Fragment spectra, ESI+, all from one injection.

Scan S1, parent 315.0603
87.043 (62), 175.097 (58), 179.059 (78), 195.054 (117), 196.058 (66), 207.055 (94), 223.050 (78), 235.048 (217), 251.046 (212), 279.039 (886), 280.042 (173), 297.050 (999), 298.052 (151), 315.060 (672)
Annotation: Ion C15H11N2O6+, likely [M+H]+ of C15H10N2O6; structure open. RT = 2.0 min.
Annotated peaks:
315.060 = precursor
297.050 = C15H9N2O5+
223.050 = C13H7N2O2+
207.055 = C13H7N2O+

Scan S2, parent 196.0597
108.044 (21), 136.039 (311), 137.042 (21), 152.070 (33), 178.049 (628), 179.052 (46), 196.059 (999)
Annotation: The ion is C9H10NO4+. RT = 2.0 min.
Annotated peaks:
196.059 = precursor
178.049 = C9H8NO3+
152.070 = C8H10NO2+
136.039 = C7H6NO2+

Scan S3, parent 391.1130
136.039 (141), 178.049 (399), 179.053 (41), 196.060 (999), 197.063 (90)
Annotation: The ion is C18H19N2O8+. RT = 2.0 min.
Annotated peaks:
196.060 = C9H10NO4+
178.049 = C9H8NO3+
136.039 = C7H6NO2+

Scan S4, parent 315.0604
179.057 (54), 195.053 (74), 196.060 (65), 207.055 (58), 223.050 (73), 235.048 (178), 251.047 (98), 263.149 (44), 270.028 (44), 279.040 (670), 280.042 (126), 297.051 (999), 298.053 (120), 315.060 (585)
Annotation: Ion C15H11N2O6+, likely [M+H]+ of C15H10N2O6; structure open. RT = 2.0 min.
Annotated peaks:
315.060 = precursor
297.051 = C15H9N2O5+
223.050 = C13H7N2O2+
207.055 = C13H7N2O+

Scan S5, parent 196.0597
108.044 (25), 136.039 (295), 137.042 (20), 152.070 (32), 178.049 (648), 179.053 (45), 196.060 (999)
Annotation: The ion is C9H10NO4+. RT = 2.0 min.
Annotated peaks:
196.060 = precursor
178.049 = C9H8NO3+
152.070 = C8H10NO2+
136.039 = C7H6NO2+

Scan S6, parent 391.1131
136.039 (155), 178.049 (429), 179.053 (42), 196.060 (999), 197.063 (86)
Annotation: The ion is C18H19N2O8+. RT = 2.0 min.
Annotated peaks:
196.060 = C9H10NO4+
178.049 = C9H8NO3+
136.039 = C7H6NO2+

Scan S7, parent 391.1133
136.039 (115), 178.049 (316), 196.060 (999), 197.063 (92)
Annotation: The ion is C18H19N2O8+. RT = 2.0 min.
Annotated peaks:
196.060 = C9H10NO4+
178.049 = C9H8NO3+
136.039 = C7H6NO2+

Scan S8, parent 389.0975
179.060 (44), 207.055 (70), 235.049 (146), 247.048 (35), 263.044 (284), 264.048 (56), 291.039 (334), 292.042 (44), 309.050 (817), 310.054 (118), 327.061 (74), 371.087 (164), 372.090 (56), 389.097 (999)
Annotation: Ion C18H17N2O8+, likely [M+H]+ of C18H16N2O8; structure open. RT = 2.2 min.
Annotated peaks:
389.097 = precursor
371.087 = C18H15N2O7+
327.061 = C16H11N2O6+
309.050 = C16H9N2O5+
207.055 = C13H7N2O+
179.060 = C12H7N2+

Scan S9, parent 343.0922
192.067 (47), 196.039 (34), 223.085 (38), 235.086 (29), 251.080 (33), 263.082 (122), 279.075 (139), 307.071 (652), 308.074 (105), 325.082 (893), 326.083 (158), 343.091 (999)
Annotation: Ion C17H15N2O6+, likely [M+H]+ of C17H14N2O6; structure open. RT = 2.2 min.
Annotated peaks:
343.091 = precursor
325.082 = C17H13N2O5+
307.071 = C17H11N2O4+
279.075 = C16H11N2O3+
263.082 = C16H11N2O2+
223.085 = C14H11N2O+

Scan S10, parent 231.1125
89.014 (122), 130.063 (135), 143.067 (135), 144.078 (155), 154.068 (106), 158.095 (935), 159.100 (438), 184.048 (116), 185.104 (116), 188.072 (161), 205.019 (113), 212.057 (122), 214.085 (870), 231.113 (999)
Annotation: The ion is C13H15N2O2+. RT = 2.2 min.
Structure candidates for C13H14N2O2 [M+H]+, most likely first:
Tetrahydroharman-3-carboxylic acid, CC1NC(C(=O)O)Cc2c1[nH]c1ccccc21, p=0.14
none of these, p=0.86
Annotated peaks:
231.113 = precursor
214.085 = C13H12NO2+
158.095 = C11H12N+

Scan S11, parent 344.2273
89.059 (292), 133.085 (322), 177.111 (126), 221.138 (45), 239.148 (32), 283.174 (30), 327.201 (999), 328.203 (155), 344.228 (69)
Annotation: Best structure, with high confidence: heptaethylene glycol, OCCOCCOCCOCCOCCOCCOCCO (C14H30O8, [M+NH4]+). RT = 2.3 min.
Structure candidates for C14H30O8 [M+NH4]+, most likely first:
heptaethylene glycol, OCCOCCOCCOCCOCCOCCOCCO, p=0.97
none of these, p=0.03
Annotated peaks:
344.228 = precursor
327.201 = C14H31O8+
133.085 = C6H13O3+ from *CCOCCOCCO
89.059 = C4H9O2+ from *CCOCCO

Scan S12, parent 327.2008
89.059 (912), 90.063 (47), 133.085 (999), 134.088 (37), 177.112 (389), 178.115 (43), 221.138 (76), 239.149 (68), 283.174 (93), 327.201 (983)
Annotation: The ion is C14H31O8+. RT = 2.3 min.
Annotated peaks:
327.201 = precursor
283.174 = C12H27O7+
239.149 = C10H23O6+
221.138 = C10H21O5+
133.085 = C6H13O3+
89.059 = C4H9O2+

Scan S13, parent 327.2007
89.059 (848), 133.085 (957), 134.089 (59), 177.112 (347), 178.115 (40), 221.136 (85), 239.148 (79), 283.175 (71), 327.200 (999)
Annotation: The ion is C14H31O8+. Likely class: Organooxygen compounds. RT = 2.3 min.
Annotated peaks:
327.200 = precursor
283.175 = C12H27O7+
239.148 = C10H23O6+
133.085 = C6H13O3+
89.059 = C4H9O2+

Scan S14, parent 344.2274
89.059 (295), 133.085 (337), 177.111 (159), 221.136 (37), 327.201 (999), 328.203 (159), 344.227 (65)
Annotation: Best structure, with high confidence: heptaethylene glycol, OCCOCCOCCOCCOCCOCCOCCO (C14H30O8, [M+NH4]+). Likely class: Organooxygen compounds. RT = 2.3 min.
Structure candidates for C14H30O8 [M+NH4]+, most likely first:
heptaethylene glycol, OCCOCCOCCOCCOCCOCCOCCO, p=0.97
none of these, p=0.03
Annotated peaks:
344.227 = precursor
327.201 = C14H31O8+
133.085 = C6H13O3+ from *CCOCCOCCO
89.059 = C4H9O2+ from *CCOCCO

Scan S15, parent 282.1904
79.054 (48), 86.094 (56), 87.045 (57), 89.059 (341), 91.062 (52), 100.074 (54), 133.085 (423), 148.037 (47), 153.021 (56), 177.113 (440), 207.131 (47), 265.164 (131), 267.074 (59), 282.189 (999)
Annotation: The ion is C12H28NO6+. RT = 2.4 min.
Annotated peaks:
282.189 = precursor
265.164 = C12H25O6+
133.085 = C6H13O3+
89.059 = C4H9O2+
87.045 = C4H7O2+
79.054 = C6H7+

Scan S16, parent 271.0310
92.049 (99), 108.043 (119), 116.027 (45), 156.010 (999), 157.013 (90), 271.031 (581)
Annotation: sulfamethizole, C9H10N4O2S2, [M+H]+, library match (level 2). SMILES Cc1nnc(NS(=O)(=O)c2ccc(N)cc2)s1 Regioisomers cannot be ruled out by MS2. RT = 2.5 min.
Annotated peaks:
271.031 = precursor
156.010 = C6H6NO2S+ from *S(=O)(=O)c1ccc(N)cc1
116.027 = C3H6N3S+
108.043 = C4H4N4+•
92.049 = C6H6N+ from *c1ccc(N)cc1

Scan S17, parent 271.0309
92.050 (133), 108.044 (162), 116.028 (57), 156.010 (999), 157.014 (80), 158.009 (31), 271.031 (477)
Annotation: Neutral formula C9H10N4O2S2 ([M+H]+); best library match sulfamethizole, SMILES Cc1nnc(NS(=O)(=O)c2ccc(N)cc2)s1. A positional isomer or stereoisomer could give the same spectrum. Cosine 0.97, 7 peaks. RT = 2.5 min.
Annotated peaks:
271.031 = precursor
158.009 = C6H8NS2+
156.010 = C6H6NO2S+ from *S(=O)(=O)c1ccc(N)cc1
116.028 = C3H6N3S+
108.044 = C6H6NO+
92.050 = C6H6N+ from *c1ccc(N)cc1

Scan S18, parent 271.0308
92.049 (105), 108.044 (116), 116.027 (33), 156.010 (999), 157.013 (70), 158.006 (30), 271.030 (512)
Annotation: Putatively sulfamethizole (C9H10N4O2S2, [M+H]+): Cc1nnc(NS(=O)(=O)c2ccc(N)cc2)s1. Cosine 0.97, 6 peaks. RT = 2.5 min.
Annotated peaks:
271.030 = precursor
156.010 = C6H6NO2S+ from *S(=O)(=O)c1ccc(N)cc1
116.027 = C3H6N3S+
108.044 = C6H6NO+
92.049 = C6H6N+ from *c1ccc(N)cc1

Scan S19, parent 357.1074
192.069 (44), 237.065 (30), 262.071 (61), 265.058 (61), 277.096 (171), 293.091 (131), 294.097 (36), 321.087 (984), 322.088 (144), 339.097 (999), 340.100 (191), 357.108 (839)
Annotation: Ion C18H17N2O6+, likely [M+H]+ of C18H16N2O6; structure open. RT = 2.5 min.
Structure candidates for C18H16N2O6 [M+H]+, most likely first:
minocromil, CCCc1c2nc(C(=O)O)cc(NC)c2cc2c(=O)cc(C(=O)O)oc12, p=0.06
CC1(C)C=Cc2cc(-c3c(C(=O)O)c(N)[nH]c(=O)c3C(=O)O)ccc2O1, p=0.03
CCCCc1cc2c(=O)cc(C(=O)O)[nH]c2c2c(=O)cc(C(=O)O)[nH]c12, p=0.03
none of these, p=0.88
Annotated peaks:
357.108 = precursor
339.097 = C18H15N2O5+
321.087 = C18H13N2O4+
293.091 = C17H13N2O3+
277.096 = C17H13N2O2+
262.071 = C13H12NO5+

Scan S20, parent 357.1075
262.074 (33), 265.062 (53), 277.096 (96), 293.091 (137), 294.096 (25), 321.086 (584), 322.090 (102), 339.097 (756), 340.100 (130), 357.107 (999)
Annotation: Ion C18H17N2O6+, likely [M+H]+ of C18H16N2O6; structure open. RT = 2.5 min.
Structure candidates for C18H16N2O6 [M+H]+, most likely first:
minocromil, CCCc1c2nc(C(=O)O)cc(NC)c2cc2c(=O)cc(C(=O)O)oc12, p=0.06
CC1(C)C=Cc2cc(-c3c(C(=O)O)c(N)[nH]c(=O)c3C(=O)O)ccc2O1, p=0.03
CCCCc1cc2c(=O)cc(C(=O)O)[nH]c2c2c(=O)cc(C(=O)O)[nH]c12, p=0.03
none of these, p=0.88
Annotated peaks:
357.107 = precursor
339.097 = C18H15N2O5+
321.086 = C18H13N2O4+
293.091 = C17H13N2O3+
277.096 = C17H13N2O2+

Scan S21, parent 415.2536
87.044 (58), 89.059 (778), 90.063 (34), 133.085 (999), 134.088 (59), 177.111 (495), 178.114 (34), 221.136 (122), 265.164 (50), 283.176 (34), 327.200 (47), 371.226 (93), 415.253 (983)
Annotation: Neutral formula C18H38O10 ([M+H]+); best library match Nonaethylene glycol, SMILES OCCOCCOCCOCCOCCOCCOCCOCCOCCO. RT = 2.6 min.
Annotated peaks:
415.253 = precursor
371.226 = C16H35O9+
327.200 = C14H31O8+ from *OCCOCCOCCOCCOCCOCCOCCO
283.176 = C12H27O7+ from *OCCOCCOCCOCCOCCOCCO
265.164 = C12H25O6+ from *CCOCCOCCOCCOCCOCCO
133.085 = C6H13O3+ from *CCOCCOCCO
89.059 = C4H9O2+ from *CCOCCO
87.044 = C4H7O2+

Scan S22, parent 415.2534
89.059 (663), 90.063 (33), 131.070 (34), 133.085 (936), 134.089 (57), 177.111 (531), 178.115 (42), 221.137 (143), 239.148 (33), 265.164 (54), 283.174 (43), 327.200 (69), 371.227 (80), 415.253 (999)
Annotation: [M+H]+, C18H38O10, OCCOCCOCCOCCOCCOCCOCCOCCOCCO, Nonaethylene glycol [level 2]. RT = 2.6 min.
Annotated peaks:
415.253 = precursor
371.227 = C16H35O9+
327.200 = C14H31O8+ from *OCCOCCOCCOCCOCCOCCOCCO
283.174 = C12H27O7+ from *OCCOCCOCCOCCOCCOCCO
265.164 = C12H25O6+ from *CCOCCOCCOCCOCCOCCO
239.148 = C10H23O6+ from *OCCOCCOCCOCCOCCO
221.137 = C10H21O5+ from *CCOCCOCCOCCOCCO
133.085 = C6H13O3+ from *CCOCCOCCO
131.070 = C6H11O3+
89.059 = C4H9O2+ from *CCOCCO

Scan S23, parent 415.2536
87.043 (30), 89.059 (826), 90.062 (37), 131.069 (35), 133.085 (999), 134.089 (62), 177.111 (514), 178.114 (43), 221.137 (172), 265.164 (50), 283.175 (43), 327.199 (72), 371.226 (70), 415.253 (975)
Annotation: [M+H]+ of Nonaethylene glycol (C18H38O10); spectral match. OCCOCCOCCOCCOCCOCCOCCOCCOCCO. RT = 2.6 min.
Annotated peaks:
415.253 = precursor
371.226 = C16H35O9+
327.199 = C14H31O8+ from *OCCOCCOCCOCCOCCOCCOCCO
283.175 = C12H27O7+ from *OCCOCCOCCOCCOCCOCCO
265.164 = C12H25O6+ from *CCOCCOCCOCCOCCOCCO
221.137 = C10H21O5+ from *CCOCCOCCOCCOCCO
133.085 = C6H13O3+ from *CCOCCOCCO
89.059 = C4H9O2+ from *CCOCCO
87.043 = C4H7O2+

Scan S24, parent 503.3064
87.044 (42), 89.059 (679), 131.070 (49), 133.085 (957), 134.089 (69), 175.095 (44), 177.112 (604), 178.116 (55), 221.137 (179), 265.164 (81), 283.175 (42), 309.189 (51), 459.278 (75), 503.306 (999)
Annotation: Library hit: undecaethylene glycol; C22H46O12; [M+H]+; OCCOCCOCCOCCOCCOCCOCCOCCOCCOCCOCCO. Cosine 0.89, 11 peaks. RT = 2.8 min.
Annotated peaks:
503.306 = precursor
283.175 = C12H27O7+ from *OCCOCCOCCOCCOCCOCCO
265.164 = C12H25O6+ from *CCOCCOCCOCCOCCOCCO
221.137 = C10H21O5+ from *CCOCCOCCOCCOCCO
133.085 = C6H13O3+ from *CCOCCOCCO
131.070 = C6H11O3+
89.059 = C4H9O2+ from *CCOCCO
87.044 = C4H7O2+

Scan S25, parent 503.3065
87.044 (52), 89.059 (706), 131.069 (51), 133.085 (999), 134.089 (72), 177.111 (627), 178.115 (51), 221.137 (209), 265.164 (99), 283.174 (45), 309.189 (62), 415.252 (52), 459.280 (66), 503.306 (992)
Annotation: C22H46O12, seen as [M+H]+. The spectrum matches undecaethylene glycol, OCCOCCOCCOCCOCCOCCOCCOCCOCCOCCOCCO (MSI level 2). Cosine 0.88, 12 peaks. RT = 2.8 min.
Annotated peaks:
503.306 = precursor
459.280 = C20H43O11+
283.174 = C12H27O7+ from *OCCOCCOCCOCCOCCOCCO
265.164 = C12H25O6+ from *CCOCCOCCOCCOCCOCCO
221.137 = C10H21O5+ from *CCOCCOCCOCCOCCO
133.085 = C6H13O3+ from *CCOCCOCCO
131.069 = C6H11O3+
89.059 = C4H9O2+ from *CCOCCO
87.044 = C4H7O2+

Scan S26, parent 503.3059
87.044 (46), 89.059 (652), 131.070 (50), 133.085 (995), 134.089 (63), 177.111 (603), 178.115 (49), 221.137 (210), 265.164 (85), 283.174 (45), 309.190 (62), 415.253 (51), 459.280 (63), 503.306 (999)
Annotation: Neutral formula C22H46O12 ([M+H]+); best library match undecaethylene glycol, SMILES C(COCCOCCOCCOCCOCCOCCO)OCCOCCOCCOCCO. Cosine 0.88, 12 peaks. RT = 2.8 min.
Annotated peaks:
503.306 = precursor
283.174 = C12H27O7+ from *OCCOCCOCCOCCOCCOCCO
265.164 = C12H25O6+ from *CCOCCOCCOCCOCCOCCO
221.137 = C10H21O5+ from *CCOCCOCCOCCOCCO
133.085 = C6H13O3+ from *CCOCCOCCO
131.070 = C6H11O3+
89.059 = C4H9O2+ from *CCOCCO
87.044 = C4H7O2+

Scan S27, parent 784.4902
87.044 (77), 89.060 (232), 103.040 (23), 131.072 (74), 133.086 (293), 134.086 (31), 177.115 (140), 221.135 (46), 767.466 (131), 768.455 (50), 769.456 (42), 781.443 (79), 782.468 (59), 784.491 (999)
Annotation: The ion is C34H74NO18+. Likely class: Organooxygen compounds. RT = 3.2 min.
Annotated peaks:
784.491 = precursor
768.455 = C33H70NO18+
767.466 = C34H71O18+
133.086 = C6H13O3+
89.060 = C4H9O2+
87.044 = C4H7O2+

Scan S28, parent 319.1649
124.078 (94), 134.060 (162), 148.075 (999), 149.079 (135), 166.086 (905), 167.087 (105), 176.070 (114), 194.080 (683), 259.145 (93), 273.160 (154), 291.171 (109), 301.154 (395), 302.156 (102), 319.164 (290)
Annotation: Ion C17H23N2O4+, likely [M+H]+ of C17H22N2O4; structure open. RT = 3.3 min.
Annotated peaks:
319.164 = precursor
301.154 = C17H21N2O3+
291.171 = C16H23N2O3+
273.160 = C16H21N2O2+
194.080 = C10H12NO3+
176.070 = C10H10NO2+
166.086 = C9H12NO2+
148.075 = C9H10NO+
134.060 = C8H8NO+

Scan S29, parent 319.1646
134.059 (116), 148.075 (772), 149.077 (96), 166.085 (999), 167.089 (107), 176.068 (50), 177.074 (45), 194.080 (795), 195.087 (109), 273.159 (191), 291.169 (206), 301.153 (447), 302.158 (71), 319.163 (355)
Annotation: Ion C17H23N2O4+, likely [M+H]+ of C17H22N2O4; structure open. RT = 3.4 min.
Annotated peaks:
319.163 = precursor
301.153 = C17H21N2O3+
291.169 = C16H23N2O3+
273.159 = C16H21N2O2+
194.080 = C10H12NO3+
166.085 = C9H12NO2+
148.075 = C9H10NO+

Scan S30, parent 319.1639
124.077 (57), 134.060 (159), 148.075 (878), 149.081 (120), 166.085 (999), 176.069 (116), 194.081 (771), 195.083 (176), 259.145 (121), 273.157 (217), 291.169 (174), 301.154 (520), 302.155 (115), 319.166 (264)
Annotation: Ion C17H23N2O4+, likely [M+H]+ of C17H22N2O4; structure open. RT = 3.5 min.
Annotated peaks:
319.166 = precursor
301.154 = C17H21N2O3+
291.169 = C16H23N2O3+
259.145 = C15H19N2O2+
194.081 = C10H12NO3+
176.069 = C10H10NO2+
166.085 = C9H12NO2+
148.075 = C9H10NO+
134.060 = C8H8NO+

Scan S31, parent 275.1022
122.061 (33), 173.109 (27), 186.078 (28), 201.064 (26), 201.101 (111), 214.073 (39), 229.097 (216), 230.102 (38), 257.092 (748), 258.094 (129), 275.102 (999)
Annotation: Level 3: related to the [M+H]+ ion of Malonyltryptophan, O=C(O)CC(=O)NC(Cc1c[nH]c2ccccc12)C(=O)O, with -O (-15.9949 Da). (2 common, 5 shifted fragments) So [M+H]+ of C14H14N2O4. The link is tentative. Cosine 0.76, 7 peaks. RT = 3.7 min.
Annotated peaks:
275.102 = precursor
257.092 = C14H13N2O3+
229.097 = C13H13N2O2+
201.101 = C12H13N2O+

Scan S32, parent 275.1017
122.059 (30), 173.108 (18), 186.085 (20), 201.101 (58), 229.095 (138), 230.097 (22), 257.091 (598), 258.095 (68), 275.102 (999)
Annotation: Ion C14H15N2O4+, likely [M+H]+ of C14H14N2O4; structure open. RT = 3.7 min.
Annotated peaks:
275.102 = precursor
257.091 = C14H13N2O3+
201.101 = C12H13N2O+
122.059 = C7H8NO+

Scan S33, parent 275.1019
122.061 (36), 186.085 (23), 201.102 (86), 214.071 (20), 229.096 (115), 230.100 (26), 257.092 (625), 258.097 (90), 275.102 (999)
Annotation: Ion C14H15N2O4+, likely [M+H]+ of C14H14N2O4; structure open. RT = 3.7 min.
Annotated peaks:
275.102 = precursor
257.092 = C14H13N2O3+
229.096 = C13H13N2O2+
201.102 = C12H13N2O+
122.061 = C7H8NO+

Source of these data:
Organism: Homo sapiens
MS platform: maXis impact HD
Extract: 90% ethanol-water
Method: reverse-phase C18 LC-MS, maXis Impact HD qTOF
Material: stool (fecal swab)
Title: American Gut Phase 1 - Metabolomics
MassIVE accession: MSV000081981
